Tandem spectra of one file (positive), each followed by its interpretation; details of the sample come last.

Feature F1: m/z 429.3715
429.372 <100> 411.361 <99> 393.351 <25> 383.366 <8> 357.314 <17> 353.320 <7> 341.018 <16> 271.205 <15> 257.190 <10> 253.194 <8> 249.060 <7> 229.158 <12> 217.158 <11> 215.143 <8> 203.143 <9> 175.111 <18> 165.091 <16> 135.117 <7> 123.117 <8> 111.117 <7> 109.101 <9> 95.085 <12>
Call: C29H49O2+; most likely C29H48O2 as [M+H]+. No structure assigned. tR 939 s.
Peak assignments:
- m/z 95.085 C7H11+
- m/z 109.101 C8H13+
- m/z 111.117 C8H15+
- m/z 123.117 C9H15+
- m/z 135.117 C10H15+
- m/z 165.091 C10H13O2+
- m/z 175.111 C12H15O+
- m/z 203.143 C14H19O+
- m/z 215.143 C15H19O+
- m/z 217.158 C15H21O+
- m/z 229.158 C16H21O+
- m/z 257.190 C18H25O+ loss of C11H24O
- m/z 271.205 C19H27O+ loss of C10H22O
- m/z 353.320 C26H41+ loss of C3H8O2
- m/z 357.314 C25H41O+ loss of C4H8O
- m/z 383.366 C28H47+ loss of CH2O2
- m/z 393.351 C29H45+ loss of 2 H2O
- m/z 411.361 C29H47O+ loss of H2O
- m/z 429.372 C29H49O2+ precursor
Chance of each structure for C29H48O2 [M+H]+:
- 0.12 CCC(CCC(C)C1CCC2C3C(=O)C=C4CC(O)CCC4(C)C3CCC12C)C(C)C
- 0.08 CCC(CCC(C)C1CCC2C3C(C=O)=C4CC(O)CCC4(C)C3CCC12C)C(C)C
- 0.04 Stigmastane-3,6-dione, CCC(CCC(C)C1CCC2C3CC(=O)C4CC(=O)CCC4(C)C3CCC12C)C(C)C
- 0.76 not listed

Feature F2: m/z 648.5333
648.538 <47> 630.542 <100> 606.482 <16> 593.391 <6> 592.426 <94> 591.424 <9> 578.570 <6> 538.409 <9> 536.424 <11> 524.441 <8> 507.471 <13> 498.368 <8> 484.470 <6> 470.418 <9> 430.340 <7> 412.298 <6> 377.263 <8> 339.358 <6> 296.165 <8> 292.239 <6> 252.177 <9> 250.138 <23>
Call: No confident match or formula. tR 961 s.

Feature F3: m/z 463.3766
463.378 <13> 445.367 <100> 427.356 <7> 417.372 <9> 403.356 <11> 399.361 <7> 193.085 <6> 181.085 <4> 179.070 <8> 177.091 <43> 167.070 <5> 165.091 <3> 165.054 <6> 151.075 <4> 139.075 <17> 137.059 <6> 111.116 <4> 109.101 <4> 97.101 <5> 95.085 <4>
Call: C29H51O4+; most likely C29H50O4 as [M+H]+. No structure assigned. tR 962 s.
Peak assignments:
- m/z 95.085 C7H11+
- m/z 97.101 C7H13+
- m/z 137.059 C8H9O2+
- m/z 139.075 C8H11O2+
- m/z 165.054 C9H9O3+
- m/z 167.070 C9H11O3+
- m/z 177.091 C11H13O2+
- m/z 179.070 C10H11O3+
- m/z 193.085 C11H13O3+
- m/z 399.361 C28H47O+ loss of CH2O2 + H2O
- m/z 403.356 C27H47O2+ loss of C2H4O2
- m/z 417.372 C28H49O2+ loss of CH2O2
- m/z 427.356 C29H47O2+ loss of 2 H2O
- m/z 445.367 C29H49O3+ loss of H2O
- m/z 463.378 C29H51O4+ precursor
Chance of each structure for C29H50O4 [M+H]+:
- 0.12 CC1=C(C)C(=O)C2(CCC(C)(O)CCCC(C)CCCC(C)CCCC(C)C)OC2(C)C1=O
- 0.11 Alpha-Tocospiro A, CC(=O)C1(O)C(C)=C(C)C(=O)C12CCC(C)(CCCC(C)CCCC(C)CCCC(C)C)O2
- 0.11 CC1=C(CCC(C)(O)CCCC(C)CCCC(C)CCCC(C)C)C(=O)C2(C)OC2(C)C1=O
- 0.05 CC(=O)C12OC(C)(CCCC(C)CCCC(C)CCCC(C)C)CCC1(O)C(=O)C(C)=C2C
- 0.03 CC1=C2CCC(C)(CCCC(C)CCCC(C)CCCC(C)C)OC23OC3(C)C(C)(O)C1=O
- 0.58 not listed

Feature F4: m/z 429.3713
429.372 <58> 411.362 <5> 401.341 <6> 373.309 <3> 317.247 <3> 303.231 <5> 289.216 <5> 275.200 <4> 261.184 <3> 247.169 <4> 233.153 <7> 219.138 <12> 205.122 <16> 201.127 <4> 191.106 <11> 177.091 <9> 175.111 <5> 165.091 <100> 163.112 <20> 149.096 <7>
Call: Ion formula C29H49O2+; adduct and structure open. Class: Prenol lipids. tR 975 s.
Peak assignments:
- m/z 149.096 C10H13O+
- m/z 163.112 C11H15O+
- m/z 165.091 C10H13O2+
- m/z 175.111 C12H15O+
- m/z 177.091 C11H13O2+
- m/z 191.106 C12H15O2+
- m/z 205.122 C13H17O2+
- m/z 219.138 C14H19O2+
- m/z 233.153 C15H21O2+ loss of C14H28
- m/z 247.169 C16H23O2+ loss of C13H26
- m/z 289.216 C19H29O2+ loss of C10H20
- m/z 303.231 C20H31O2+ loss of C9H18
- m/z 401.341 C27H45O2+ loss of C2H4
- m/z 411.362 C29H47O+ loss of H2O
- m/z 429.372 C29H49O2+ precursor

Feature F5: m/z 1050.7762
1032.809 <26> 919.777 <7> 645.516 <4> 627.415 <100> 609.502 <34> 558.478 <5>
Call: Unassigned. tR 981 s.

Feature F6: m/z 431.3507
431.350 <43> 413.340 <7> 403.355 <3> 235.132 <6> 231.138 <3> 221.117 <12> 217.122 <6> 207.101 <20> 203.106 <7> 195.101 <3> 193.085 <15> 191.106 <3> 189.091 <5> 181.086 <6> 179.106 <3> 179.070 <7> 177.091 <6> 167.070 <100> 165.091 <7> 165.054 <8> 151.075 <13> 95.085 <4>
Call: Ion formula C28H47O3+; adduct and structure open. Class: Prenol lipids. tR 986 s.
Peak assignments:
- m/z 151.075 C9H11O2+
- m/z 165.054 C9H9O3+
- m/z 165.091 C10H13O2+
- m/z 167.070 C9H11O3+
- m/z 177.091 C11H13O2+
- m/z 179.070 C10H11O3+
- m/z 181.086 C10H13O3+
- m/z 189.091 C12H13O2+
- m/z 193.085 C11H13O3+
- m/z 203.106 C13H15O2+
- m/z 207.101 C12H15O3+
- m/z 217.122 C14H17O2+
- m/z 221.117 C13H17O3+
- m/z 235.132 C14H19O3+ loss of C14H28
- m/z 413.340 C28H45O2+ loss of H2O
- m/z 431.350 C28H47O3+ precursor

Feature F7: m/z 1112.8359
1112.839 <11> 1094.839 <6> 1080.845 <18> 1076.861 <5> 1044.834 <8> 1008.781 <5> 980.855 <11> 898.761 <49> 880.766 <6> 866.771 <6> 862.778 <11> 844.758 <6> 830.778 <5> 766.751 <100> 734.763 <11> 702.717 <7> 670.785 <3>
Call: Not annotated. tR 1001 s.

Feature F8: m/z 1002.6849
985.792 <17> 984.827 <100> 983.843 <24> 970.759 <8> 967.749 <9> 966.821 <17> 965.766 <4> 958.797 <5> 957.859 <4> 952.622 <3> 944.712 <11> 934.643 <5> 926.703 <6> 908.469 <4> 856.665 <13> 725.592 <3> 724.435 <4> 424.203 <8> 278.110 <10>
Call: Unknown. tR 1003 s.

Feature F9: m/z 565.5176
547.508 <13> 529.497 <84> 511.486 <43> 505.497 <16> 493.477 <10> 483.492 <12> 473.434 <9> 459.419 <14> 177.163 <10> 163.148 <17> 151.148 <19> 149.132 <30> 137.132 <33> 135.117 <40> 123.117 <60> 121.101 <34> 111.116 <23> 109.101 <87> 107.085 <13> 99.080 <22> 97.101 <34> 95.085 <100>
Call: Ion formula C36H69O4+; adduct and structure open. Class: Fatty Acyls. tR 1012 s.
Peak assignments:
- m/z 95.085 C7H11+
- m/z 97.101 C7H13+
- m/z 99.080 C6H11O+
- m/z 107.085 C8H11+
- m/z 109.101 C8H13+
- m/z 111.116 C8H15+
- m/z 121.101 C9H13+
- m/z 123.117 C9H15+
- m/z 135.117 C10H15+
- m/z 137.132 C10H17+
- m/z 149.132 C11H17+
- m/z 151.148 C11H19+
- m/z 163.148 C12H19+
- m/z 177.163 C13H21+
- m/z 483.492 C35H63+ loss of CH6O4
- m/z 493.477 C36H61+ loss of H8O4
- m/z 505.497 C34H65O2+ loss of C2H4O2
- m/z 511.486 C36H63O+ loss of 3 H2O
- m/z 529.497 C36H65O2+ loss of 2 H2O
- m/z 547.508 C36H67O3+ loss of H2O

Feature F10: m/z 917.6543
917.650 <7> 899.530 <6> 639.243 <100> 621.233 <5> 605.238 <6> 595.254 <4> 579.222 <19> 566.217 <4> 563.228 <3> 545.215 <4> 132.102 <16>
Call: Not annotated. tR 1015 s.

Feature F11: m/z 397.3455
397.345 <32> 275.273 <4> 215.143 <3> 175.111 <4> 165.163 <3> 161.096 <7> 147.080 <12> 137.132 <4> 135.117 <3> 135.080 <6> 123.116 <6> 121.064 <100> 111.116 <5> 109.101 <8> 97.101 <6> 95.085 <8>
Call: Best ion formula, uncertain: C28H45O+. tR 1031 s.
Peak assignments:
- m/z 95.085 C7H11+
- m/z 97.101 C7H13+
- m/z 109.101 C8H13+
- m/z 111.116 C8H15+
- m/z 121.064 C8H9O+
- m/z 123.116 C9H15+
- m/z 135.080 C9H11O+
- m/z 147.080 C10H11O+
- m/z 161.096 C11H13O+
- m/z 397.345 C28H45O+ precursor

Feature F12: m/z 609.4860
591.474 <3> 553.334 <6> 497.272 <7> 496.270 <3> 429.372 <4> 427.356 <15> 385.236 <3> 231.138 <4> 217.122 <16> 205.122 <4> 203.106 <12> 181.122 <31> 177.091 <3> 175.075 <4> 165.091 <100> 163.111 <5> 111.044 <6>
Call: Best ion formula, uncertain: C40H65O4+. tR 1035 s.
Peak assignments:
- m/z 111.044 C6H7O2+
- m/z 163.111 C11H15O+
- m/z 165.091 C10H13O2+
- m/z 181.122 C11H17O2+
- m/z 203.106 C13H15O2+
- m/z 205.122 C13H17O2+
- m/z 217.122 C14H17O2+
- m/z 427.356 C29H47O2+ loss of C11H18O2

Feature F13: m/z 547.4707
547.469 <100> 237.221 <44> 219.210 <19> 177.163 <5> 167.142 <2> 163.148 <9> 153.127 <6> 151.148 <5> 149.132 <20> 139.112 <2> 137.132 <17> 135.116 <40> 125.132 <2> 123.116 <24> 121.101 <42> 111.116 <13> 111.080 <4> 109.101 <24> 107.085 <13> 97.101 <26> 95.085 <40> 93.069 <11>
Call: Ion formula C35H63O4+; adduct and structure open. Class: Glycerolipids. tR 1057 s.
Peak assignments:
- m/z 93.069 C7H9+
- m/z 95.085 C7H11+
- m/z 97.101 C7H13+
- m/z 107.085 C8H11+
- m/z 109.101 C8H13+
- m/z 111.080 C7H11O+
- m/z 111.116 C8H15+
- m/z 121.101 C9H13+
- m/z 123.116 C9H15+
- m/z 125.132 C9H17+
- m/z 135.116 C10H15+
- m/z 137.132 C10H17+
- m/z 139.112 C9H15O+
- m/z 149.132 C11H17+
- m/z 151.148 C11H19+
- m/z 153.127 C10H17O+
- m/z 163.148 C12H19+
- m/z 167.142 C11H19O+
- m/z 177.163 C13H21+
- m/z 219.210 C16H27+
- m/z 237.221 C16H29O+
- m/z 547.469 C35H63O4+ precursor

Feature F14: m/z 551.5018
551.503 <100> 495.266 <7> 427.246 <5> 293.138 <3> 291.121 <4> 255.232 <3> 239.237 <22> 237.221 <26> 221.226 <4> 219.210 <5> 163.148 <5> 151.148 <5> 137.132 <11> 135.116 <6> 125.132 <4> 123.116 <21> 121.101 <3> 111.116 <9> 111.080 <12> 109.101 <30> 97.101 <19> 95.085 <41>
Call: Ion formula C35H67O4+; adduct and structure open. Class: Glycerolipids. tR 1060 s.
Peak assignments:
- m/z 95.085 C7H11+
- m/z 97.101 C7H13+
- m/z 109.101 C8H13+
- m/z 111.080 C7H11O+
- m/z 111.116 C8H15+
- m/z 121.101 C9H13+
- m/z 123.116 C9H15+
- m/z 125.132 C9H17+
- m/z 135.116 C10H15+
- m/z 137.132 C10H17+
- m/z 151.148 C11H19+
- m/z 163.148 C12H19+
- m/z 219.210 C16H27+
- m/z 221.226 C16H29+
- m/z 237.221 C16H29O+
- m/z 239.237 C16H31O+
- m/z 255.232 C16H31O2+
- m/z 551.503 C35H67O4+ precursor

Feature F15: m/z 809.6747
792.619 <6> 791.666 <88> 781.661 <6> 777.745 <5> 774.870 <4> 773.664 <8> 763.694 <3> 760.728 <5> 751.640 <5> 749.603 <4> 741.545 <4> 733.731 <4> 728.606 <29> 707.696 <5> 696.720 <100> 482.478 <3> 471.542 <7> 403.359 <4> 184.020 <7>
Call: No annotation. tR 1070 s.

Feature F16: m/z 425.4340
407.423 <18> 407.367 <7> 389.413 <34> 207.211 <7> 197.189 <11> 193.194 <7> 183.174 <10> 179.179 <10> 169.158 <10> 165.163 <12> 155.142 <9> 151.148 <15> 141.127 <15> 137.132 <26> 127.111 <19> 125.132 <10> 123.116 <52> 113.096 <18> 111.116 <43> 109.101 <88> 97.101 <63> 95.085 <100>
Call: C28H57O2+; most likely C28H56O2 as [M+H]+. No structure assigned. Class: Fatty Acyls. tR 1074 s.
Peak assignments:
- m/z 95.085 C7H11+
- m/z 97.101 C7H13+
- m/z 109.101 C8H13+
- m/z 111.116 C8H15+
- m/z 113.096 C7H13O+
- m/z 123.116 C9H15+
- m/z 125.132 C9H17+
- m/z 127.111 C8H15O+
- m/z 137.132 C10H17+
- m/z 141.127 C9H17O+
- m/z 151.148 C11H19+
- m/z 155.142 C10H19O+
- m/z 165.163 C12H21+
- m/z 169.158 C11H21O+
- m/z 179.179 C13H23+
- m/z 183.174 C12H23O+
- m/z 193.194 C14H25+
- m/z 197.189 C13H25O+
- m/z 207.211 C15H27+
- m/z 389.413 C28H53+ loss of 2 H2O
- m/z 407.423 C28H55O+ loss of H2O

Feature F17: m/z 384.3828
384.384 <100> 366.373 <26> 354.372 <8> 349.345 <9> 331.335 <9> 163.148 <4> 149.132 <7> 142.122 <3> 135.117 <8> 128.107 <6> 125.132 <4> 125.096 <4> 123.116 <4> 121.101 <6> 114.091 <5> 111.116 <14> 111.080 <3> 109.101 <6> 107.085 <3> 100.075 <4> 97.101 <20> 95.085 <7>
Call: Ion formula C24H50NO2+; adduct and structure open. tR 1087 s.
Peak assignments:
- m/z 95.085 C7H11+
- m/z 97.101 C7H13+
- m/z 100.075 C5H10NO+
- m/z 107.085 C8H11+
- m/z 109.101 C8H13+
- m/z 111.080 C7H11O+
- m/z 111.116 C8H15+
- m/z 114.091 C6H12NO+
- m/z 121.101 C9H13+
- m/z 123.116 C9H15+
- m/z 125.096 C8H13O+
- m/z 125.132 C9H17+
- m/z 128.107 C7H14NO+
- m/z 135.117 C10H15+
- m/z 142.122 C8H16NO+
- m/z 149.132 C11H17+
- m/z 163.148 C12H19+
- m/z 331.335 C24H43+ loss of 2 H2O + NH3
- m/z 349.345 C24H45O+ loss of H2O + NH3
- m/z 354.372 C23H48NO+ loss of CH2O
- m/z 366.373 C24H48NO+ loss of H2O
- m/z 384.384 C24H50NO2+ precursor

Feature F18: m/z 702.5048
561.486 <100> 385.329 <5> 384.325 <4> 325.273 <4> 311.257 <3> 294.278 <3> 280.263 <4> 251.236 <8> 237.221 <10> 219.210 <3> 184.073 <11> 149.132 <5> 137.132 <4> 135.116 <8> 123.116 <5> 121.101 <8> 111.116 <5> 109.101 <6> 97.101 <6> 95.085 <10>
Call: Ion formula C38H73NO8P+; adduct and structure open. tR 1095 s.
Peak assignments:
- m/z 95.085 C7H11+
- m/z 97.101 C7H13+
- m/z 109.101 C8H13+
- m/z 111.116 C8H15+
- m/z 121.101 C9H13+
- m/z 123.116 C9H15+
- m/z 135.116 C10H15+
- m/z 137.132 C10H17+
- m/z 149.132 C11H17+
- m/z 184.073 C5H15NO4P+
- m/z 237.221 C16H29O+
- m/z 251.236 C17H31O+
- m/z 384.325 C26H42NO+
- m/z 385.329 C23H45O4+
- m/z 561.486 C36H65O4+ loss of C2H8NO4P

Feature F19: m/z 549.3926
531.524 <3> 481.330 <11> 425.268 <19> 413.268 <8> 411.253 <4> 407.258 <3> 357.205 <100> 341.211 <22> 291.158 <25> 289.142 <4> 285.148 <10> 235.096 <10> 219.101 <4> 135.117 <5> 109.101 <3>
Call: Best ion formula, uncertain: C36H53O4+. Class: Prenol lipids. tR 1104 s.
Peak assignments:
- m/z 135.117 C10H15+
- m/z 235.096 C13H15O4+
- m/z 285.148 C18H21O3+
- m/z 291.158 C17H23O4+
- m/z 341.211 C22H29O3+
- m/z 357.205 C22H29O4+ loss of C14H24
- m/z 411.253 C26H35O4+ loss of C10H18
- m/z 413.268 C26H37O4+ loss of C10H16
- m/z 425.268 C27H37O4+ loss of C9H16
- m/z 481.330 C31H45O4+ loss of C5H8

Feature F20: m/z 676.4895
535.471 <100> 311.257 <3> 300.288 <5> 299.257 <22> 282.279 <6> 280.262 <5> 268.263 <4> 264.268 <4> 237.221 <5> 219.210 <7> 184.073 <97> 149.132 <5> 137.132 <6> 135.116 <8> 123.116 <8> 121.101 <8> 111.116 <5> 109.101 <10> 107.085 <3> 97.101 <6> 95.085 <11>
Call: Ion formula C36H71NO8P+; adduct and structure open. tR 1106 s.
Peak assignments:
- m/z 95.085 C7H11+
- m/z 97.101 C7H13+
- m/z 109.101 C8H13+
- m/z 111.116 C8H15+
- m/z 121.101 C9H13+
- m/z 123.116 C9H15+
- m/z 135.116 C10H15+
- m/z 137.132 C10H17+
- m/z 149.132 C11H17+
- m/z 184.073 C5H15NO4P+
- m/z 219.210 C16H27+
- m/z 237.221 C16H29O+
- m/z 264.268 C18H34N+
- m/z 268.263 C17H34NO+
- m/z 280.262 C18H34NO+
- m/z 282.279 C18H36NO+
- m/z 299.257 C18H35O3+
- m/z 300.288 C18H38NO2+
- m/z 535.471 C34H63O4+ loss of C2H8NO4P

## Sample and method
Source given for the study: soil microbial community
Acquired on: LTQ Orbitrap Velos Pro
Method: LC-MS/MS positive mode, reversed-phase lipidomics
Material: arid grassland soil
Treatment: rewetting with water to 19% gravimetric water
Time: 90 min after wet-up
Study: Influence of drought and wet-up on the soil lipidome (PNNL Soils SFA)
Tags: soil lipidomics, drought, wet-up
